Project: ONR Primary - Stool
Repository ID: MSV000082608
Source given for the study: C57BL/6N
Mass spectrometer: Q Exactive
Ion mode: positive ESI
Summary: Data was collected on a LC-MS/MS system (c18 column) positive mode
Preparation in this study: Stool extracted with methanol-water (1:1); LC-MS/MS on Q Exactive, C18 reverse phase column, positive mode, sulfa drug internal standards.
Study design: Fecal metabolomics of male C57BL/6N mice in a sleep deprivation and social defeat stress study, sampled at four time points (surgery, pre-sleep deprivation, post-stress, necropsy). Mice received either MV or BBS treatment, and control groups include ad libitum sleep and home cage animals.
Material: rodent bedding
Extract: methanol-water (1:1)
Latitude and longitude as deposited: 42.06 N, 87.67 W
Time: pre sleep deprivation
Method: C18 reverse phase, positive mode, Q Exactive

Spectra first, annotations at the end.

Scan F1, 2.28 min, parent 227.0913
181.0494 : 100 C9H9O4+ (loss of C2H6O)
155.0701 : 76 C8H11O3+ (loss of C3H4O2)
140.0466 : 42 C7H8O3+•
73.0286 : 39 C3H5O2+
209.0806 : 26 C11H13O4+ (loss of H2O)
167.0703 : 15 C9H11O3+ (loss of C2H4O2)
227.0902 : 14 C11H15O5+ (precursor)
123.0439 : 10 C7H7O2+
181.0844 : 4
55.0183 : 3
182.0531 : 2
95.0490 : 2
179.0696 : 2
153.0541 : 2
Scan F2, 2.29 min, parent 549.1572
549.1569 : 100 C24H30NaO13+ (precursor)
205.0469 : 52 C9H10NaO4+
267.0837 : 20 C11H16NaO6+
305.0630 : 4 C13H14NaO7+
482.5323 : 3
266.0746 : 3
408.7395 : 2
84.9993 : 2
Scan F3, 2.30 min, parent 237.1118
193.0859 : 100 C11H13O3+ (loss of C2H4O)
237.1115 : 52 C13H17O4+ (precursor)
177.0909 : 48 C11H13O2+ (loss of C2H4O2)
191.1062 : 44 C12H15O2+ (loss of CH2O2)
177.0545 : 43 C10H9O3+ (loss of C3H8O)
219.1014 : 35 C13H15O3+ (loss of H2O)
179.0701 : 34 C10H11O3+ (loss of C3H6O)
149.0958 : 33 C10H13O+ (loss of C3H4O3)
83.0492 : 32 C5H7O+
79.0543 : 31 C6H7+
121.0648 : 30 C8H9O+
161.0596 : 29 C10H9O2+ (loss of C3H8O2)
133.0646 : 28 C9H9O+
107.0489 : 27 C7H7O+
Scan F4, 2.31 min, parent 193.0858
193.0856 : 100 C11H13O3+ (precursor)
133.1010 : 34
105.0698 : 8 C8H9+ (loss of C3H4O3)
135.0438 : 7 C8H7O2+ (loss of C3H6O)
163.0752 : 6 C10H11O2+ (loss of CH2O)
147.0802 : 4 C10H11O+ (loss of CH2O2)
91.0541 : 4 C7H7+
119.0855 : 4 C9H11+ (loss of C2H2O3)
131.0854 : 4 C10H11+ (loss of CH2O3)
175.1118 : 4
165.0908 : 4 C10H13O2+ (loss of CO)
133.0645 : 3 C9H9O+ (loss of C2H4O2)
178.0620 : 3
175.0747 : 3 C11H11O2+ (loss of H2O)
Scan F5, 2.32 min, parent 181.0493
181.0495 : 100 C9H9O4+ (precursor)
163.0390 : 91 C9H7O3+ (loss of H2O)
56.9652 : 31
98.9753 : 27
116.9860 : 23
125.0595 : 18 C7H9O2+ (loss of C2O2)
145.0282 : 17 C9H5O2+ (loss of 2 H2O)
135.0440 : 15 C8H7O2+ (loss of CH2O2)
111.0439 : 14 C6H7O2+ (loss of C3H2O2)
97.9914 : 12
110.0362 : 11 C6H6O2+•
65.0388 : 11 C5H5+
116.9719 : 11
134.9964 : 10

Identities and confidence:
F1 (227.0913): Ion formula C11H15O5+; adduct and structure open. Class: Organooxygen compounds.
F2 (549.1572): Likely formula C24H30O13 ([M+Na]+, ion C24H30NaO13+).
Chance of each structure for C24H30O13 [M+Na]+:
- 18% COc1cc(C(O)C(O)CO)cc(OC)c1OC1OC(COC(=O)c2ccc(O)cc2)C(O)C(O)C1O (in silico)
- 82% other
F3 (237.1118): Best formula C13H16O4 as [M+H]+; not identified further.
F4 (193.0858): Ion formula C11H13O3+; adduct and structure open.
F5 (181.0493): Ion formula C9H9O4+; adduct and structure open. May be an in-source fragment.
